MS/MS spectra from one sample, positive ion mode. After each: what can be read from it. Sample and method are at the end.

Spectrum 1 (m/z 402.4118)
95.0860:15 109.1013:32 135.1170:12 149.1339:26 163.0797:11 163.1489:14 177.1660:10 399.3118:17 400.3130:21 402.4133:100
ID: Composition C28H52N+; not identified further. Eluted at 8.6 min.
Assigned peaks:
- 95.0860 = C7H11+
- 109.1013 = C8H13+
- 135.1170 = C10H15+
- 149.1339 = C11H17+
- 163.1489 = C12H19+
- 402.4133 = C28H52N+ (precursor)

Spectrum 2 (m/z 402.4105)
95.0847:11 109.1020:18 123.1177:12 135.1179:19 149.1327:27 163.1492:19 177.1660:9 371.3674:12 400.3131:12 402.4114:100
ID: Composition C28H52N+; not identified further. Class: Steroids and steroid derivatives. Eluted at 8.7 min.
Assigned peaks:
- 95.0847 = C7H11+
- 109.1020 = C8H13+
- 123.1177 = C9H15+
- 135.1179 = C10H15+
- 149.1327 = C11H17+
- 163.1492 = C12H19+
- 371.3674 = C27H47+

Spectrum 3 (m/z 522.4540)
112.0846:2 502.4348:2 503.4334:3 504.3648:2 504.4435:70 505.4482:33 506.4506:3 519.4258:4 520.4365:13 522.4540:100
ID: C32H60NO4+ fits the precursor and fragments; [M+H]+ of C32H59NO4. Structure not assigned. Eluted at 11.1 min.
Assigned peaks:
- 504.4435 = C32H58NO3+
- 522.4540 = C32H60NO4+ (precursor)

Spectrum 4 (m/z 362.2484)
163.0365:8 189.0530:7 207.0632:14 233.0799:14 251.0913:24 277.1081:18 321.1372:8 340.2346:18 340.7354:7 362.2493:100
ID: Unknown. Eluted at 7.4 min.

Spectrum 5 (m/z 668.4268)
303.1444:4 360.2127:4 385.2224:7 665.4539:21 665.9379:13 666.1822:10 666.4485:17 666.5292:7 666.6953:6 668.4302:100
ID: Unassigned. Eluted at 10.2 min.

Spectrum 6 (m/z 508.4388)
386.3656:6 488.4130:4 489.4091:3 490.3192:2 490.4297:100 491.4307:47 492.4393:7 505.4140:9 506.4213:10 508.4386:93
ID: Ion C31H58NO4+; neutral C31H57NO4, RDBE 4; structure open. Eluted at 11.1 min.
Assigned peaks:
- 386.3656 = C23H48NO3+
- 490.4297 = C31H56NO3+
- 508.4386 = C31H58NO4+ (precursor)

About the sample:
Species: Homo sapiens
MS platform: impact
Study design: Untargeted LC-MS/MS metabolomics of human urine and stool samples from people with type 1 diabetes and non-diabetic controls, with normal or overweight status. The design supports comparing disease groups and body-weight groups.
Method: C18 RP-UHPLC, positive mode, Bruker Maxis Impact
Material: Urine
Data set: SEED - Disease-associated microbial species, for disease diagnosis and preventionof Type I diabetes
